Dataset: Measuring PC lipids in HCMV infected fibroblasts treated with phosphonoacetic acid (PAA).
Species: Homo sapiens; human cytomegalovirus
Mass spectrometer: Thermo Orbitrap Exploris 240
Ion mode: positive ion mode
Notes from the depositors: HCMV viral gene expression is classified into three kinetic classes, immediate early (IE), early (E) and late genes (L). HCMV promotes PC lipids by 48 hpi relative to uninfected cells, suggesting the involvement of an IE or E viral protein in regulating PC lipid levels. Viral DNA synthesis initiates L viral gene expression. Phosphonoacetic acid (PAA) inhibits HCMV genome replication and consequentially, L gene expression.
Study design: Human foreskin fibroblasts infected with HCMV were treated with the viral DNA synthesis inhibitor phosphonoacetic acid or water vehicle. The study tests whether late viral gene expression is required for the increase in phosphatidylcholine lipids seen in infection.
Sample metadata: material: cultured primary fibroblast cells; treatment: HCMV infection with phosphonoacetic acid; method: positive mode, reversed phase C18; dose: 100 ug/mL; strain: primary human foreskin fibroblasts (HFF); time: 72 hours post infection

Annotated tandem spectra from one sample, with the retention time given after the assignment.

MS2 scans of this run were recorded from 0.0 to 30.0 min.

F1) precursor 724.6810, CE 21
133.8307 12
133.9206 10
203.0855 66
308.3390 13
313.2733 81 C19H37O3+
451.4156 64 C29H55O3+
665.4645 26
689.6425 100 C45H85O4+
724.6797 22 precursor
Assignment: Head-group and chain ions give diacylglycerol: DG 16:0_26:1, C45H86O5, [M+NH4]+. Eluted at 10.4 min.

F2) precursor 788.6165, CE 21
123.0527 5
184.0733 100 C5H15NO4P+
217.0502 4 C12H9O4+
226.0939 5
365.3608 4
603.5334 12 C39H71O4+
788.6143 83 precursor
Assignment: [M+H]+ of PC 36:1, C44H86NO8P (rule-based lipid annotation). Only the total of carbons and double bonds is known. Eluted at 10.7 min.

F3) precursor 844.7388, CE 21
106.9858 5
194.1551 6
197.9071 6
308.7112 6
438.7573 6
521.4559 10 C33H61O4+
545.4547 20 C35H61O4+
549.4853 17
573.4879 13 C37H65O4+
575.5034 26 C37H67O4+
647.1406 7
844.7382 100 precursor
Assignment: Level 3: TG 50:4 | C53H94O6 | [M+NH4]+. Only the total of carbons and double bonds is known. Eluted at 11.4 min.

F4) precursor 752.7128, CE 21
88.1121 100
89.1155 20
150.8080 4
190.1499 3
230.8066 3
280.1066 4
339.2896 7 C21H39O3+
453.4305 10 C29H57O3+
459.9013 3
494.0183 3
642.2402 4
647.3282 4
717.6746 16 C47H89O4+
Assignment: The ion is C47H94NO5+. Class: Glycerolipids. Eluted at 10.9 min.

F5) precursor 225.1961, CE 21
88.1123 1 C5H14N+
100.1121 7 C6H14N+ (*NC1CCCCC1)
102.1277 5 C6H16N+
143.1182 1 C7H15N2O+ (*NC(=O)NC1CCCCC1)
168.1400 1
198.9741 1
225.1961 100 precursor
Assignment: C13H24N2O, seen as [M+H]+; assigned to Dicyclohexylurea, O=C(NC1CCCCC1)NC1CCCCC1. Class: Organic carbonic acids and derivatives. Eluted at 11.2 min.
Candidates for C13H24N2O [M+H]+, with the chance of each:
  Dicyclohexylurea, O=C(NC1CCCCC1)NC1CCCCC1: 0.92
  not listed: 0.08

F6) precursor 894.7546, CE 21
102.1278 6
109.1012 6 C8H13+
124.9306 4
316.1568 4
441.6516 5
549.4882 39 C35H65O4+
621.4891 7 C41H65O4+
623.5016 9 C41H67O4+
894.7542 100 precursor
Assignment: The ion is C57H100NO6+. Class: Glycerolipids. Eluted at 11.5 min.

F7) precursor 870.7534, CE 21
109.1016 4 C8H13+
170.1762 4
184.0736 6
203.1806 5
234.8880 4
248.9650 4
267.0830 4
339.2900 4 C21H39O3+
436.3772 3 C27H50NO3+
492.7558 4
523.4728 12 C33H63O4+
543.6328 4
547.4737 4
549.4882 23 C35H65O4+
575.5039 5 C37H67O4+
597.4874 10 C39H65O4+
599.5031 7 C39H67O4+
599.6547 4
625.5187 8 C41H69O4+
853.7267 6 C55H97O6+
870.7556 100 precursor
Assignment: triacylglycerol; TG 52:5; C55H96O6; [M+NH4]+. Only the total of carbons and double bonds is known. Eluted at 11.5 min.

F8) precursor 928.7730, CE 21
184.0733 100 C5H15NO4P+
250.8245 3
258.7164 3
280.7691 3
351.8889 2
373.7980 3
490.8568 3
732.5621 3
928.7733 80 precursor
Assignment: Fragments are those of a phosphatidylcholine. Mass fits PC 46:1, C54H106NO8P, as [M+H]+. Eluted at 10.8 min.

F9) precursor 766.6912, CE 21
102.1277 100
103.1310 23
104.1071 4
144.0687 2
170.8446 3
380.7346 2
454.8872 2
467.4092 5 C29H55O4+
468.3354 2
477.0775 2
493.4266 9
495.4403 16 C31H59O4+
521.4558 16 C33H61O4+
523.4661 2
549.4875 8 C35H65O4+
577.5211 4
766.6898 29 precursor
Assignment: The ion is C47H92NO6+. Class: Glycerolipids. Eluted at 10.9 min.

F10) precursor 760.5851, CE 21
158.9643 6
169.0352 4
182.0386 4
184.0733 100 C5H15NO4P+
221.0853 5
225.1105 4
239.0951 6
281.0526 8
299.0617 10
300.0614 5
301.0578 8
352.8977 6
355.0715 4
359.0269 4
412.9178 4
416.0382 5
426.6529 4
429.0871 6
430.0881 4
431.0872 6
505.1028 7
760.5839 70 precursor
Assignment: Likely formula C42H82NO8P ([M+H]+, ion C42H83NO8P+). Class: Glycerophospholipids. Eluted at 11.5 min.

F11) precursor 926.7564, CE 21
184.0733 100 C5H15NO4P+
926.7571 90 precursor
Assignment: PC 46:2, C54H104NO8P, [M+H]+; phosphatidylcholine by its class-specific fragments. Only the total of carbons and double bonds is known. Eluted at 10.4 min.

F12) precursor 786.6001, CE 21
87.1084 6
96.0648 6
102.1276 7 C6H16N+
167.0175 6
184.0734 100 C5H15NO4P+
188.8902 7
293.1776 6
313.3380 6
508.8744 8
786.5972 92 precursor
Assignment: PC 36:2, C44H84NO8P, [M+H]+; phosphatidylcholine by its class-specific fragments. Eluted at 11.1 min.

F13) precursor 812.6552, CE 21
96.0382 12
113.8460 14
154.1521 14
168.9574 14
184.0734 65 C5H15NO4P+
197.0813 19 C10H13O4+
207.9979 100
213.0225 12
268.7181 11
325.9919 12
363.2203 13
481.2253 12
605.5497 23 C39H73O4+
627.5352 20
694.3706 12
Assignment: The ion is best explained as C47H91NO7P+. Eluted at 10.5 min.

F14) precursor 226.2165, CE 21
86.0966 6 C5H12N+
100.1121 3 C6H14N+
120.0421 2
126.1279 7 C8H16N+
154.1587 11 C10H20N+
223.0760 2
226.2166 100 precursor
Assignment: Best ion formula, uncertain: C14H28NO+. Eluted at 11.4 min.

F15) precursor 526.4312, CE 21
89.0598 38
133.0858 52
279.2159 20 C14H31O5+
327.2011 46 C14H31O8+
341.1631 19
514.8308 21
526.4319 100 precursor
Assignment: Likely formula C27H56O8 ([M+NH4]+, ion C27H60NO8+). Class: Organooxygen compounds. Eluted at 11.2 min.
Candidates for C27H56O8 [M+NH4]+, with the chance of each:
  CCCCCCCCCCCCCOCCOCCOCCOCCOCCOCCOCCO: 0.30
  CC(C)CCCCCCCCCCOCCOCCOCCOCCOCCOCCOCCO: 0.07
  CCCCCCCCCCCC(C)OCCOCCOCCOCCOCCOCCOCCO (in silico): 0.04
  not listed: 0.59

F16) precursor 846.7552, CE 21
95.0852 3
109.1010 3
184.1690 3
237.2207 4 C16H29O+
262.8566 3
265.2533 3
339.2873 3
547.4714 55 C35H63O4+
549.4865 3
575.5029 87 C37H67O4+
576.5072 5
601.5134 4
603.5334 6 C39H71O4+
846.7535 100 precursor
Assignment: Lipid: TG 50:3 (C53H96O6, [M+NH4]+). Sum composition; the individual chains are not resolved. Eluted at 11.5 min.

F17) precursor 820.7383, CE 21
87.9698 2
95.0855 4 C7H11+
97.1011 3 C7H13+
102.1278 2 C6H16N+
109.1010 3 C8H13+
113.1424 2
174.8644 2
237.2207 4 C16H29O+
413.2659 4
426.8929 2
521.4561 48 C33H61O4+
522.4592 2
547.4711 21 C35H63O4+
549.4872 62 C35H65O4+
550.4904 2
575.5029 34 C37H67O4+
577.5200 4 C37H69O4+
603.5326 5
615.2038 2
616.9309 2
624.7952 2
820.7378 100 precursor
Assignment: Lipid: TG 48:2 (C51H94O6, [M+NH4]+). Eluted at 11.4 min.

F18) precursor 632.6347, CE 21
264.2690 4 C18H34N+
392.3882 8 C26H50NO+
465.7348 2
614.6230 40 C42H80NO+
615.6259 2
632.6337 100 precursor
Assignment: The ion is C42H82NO2+. Eluted at 10.6 min.

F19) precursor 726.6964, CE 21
87.9035 16
102.1278 100
103.9457 17
177.0796 17
307.9521 22
313.2735 42 C19H37O3+
426.0037 18
453.4294 38 C29H57O3+
655.8759 19
691.6594 54 C45H87O4+
Assignment: The ion is C45H92NO5+. Class: Glycerolipids. Eluted at 10.8 min.

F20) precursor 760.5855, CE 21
149.0447 4
158.9637 2
184.0733 100 C5H15NO4P+
281.0510 3
299.0616 4
300.0634 2
301.0593 3
359.0261 2
417.0336 3
505.1060 3
760.5842 59 precursor
Assignment: Level 3: PC 34:1 | C42H82NO8P | [M+H]+. Sum composition; the individual chains are not resolved. Eluted at 10.4 min.

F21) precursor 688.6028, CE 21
89.0594 7
102.1277 9 C6H16N+
133.0403 8
196.2234 6
245.0235 8
369.3514 100 C27H45+
557.5937 8
590.0211 8
Assignment: cholesteryl ester; CE 20:5; C47H74O2; [M+NH4]+. Double-bond position and branching are not determined. Eluted at 11.5 min.
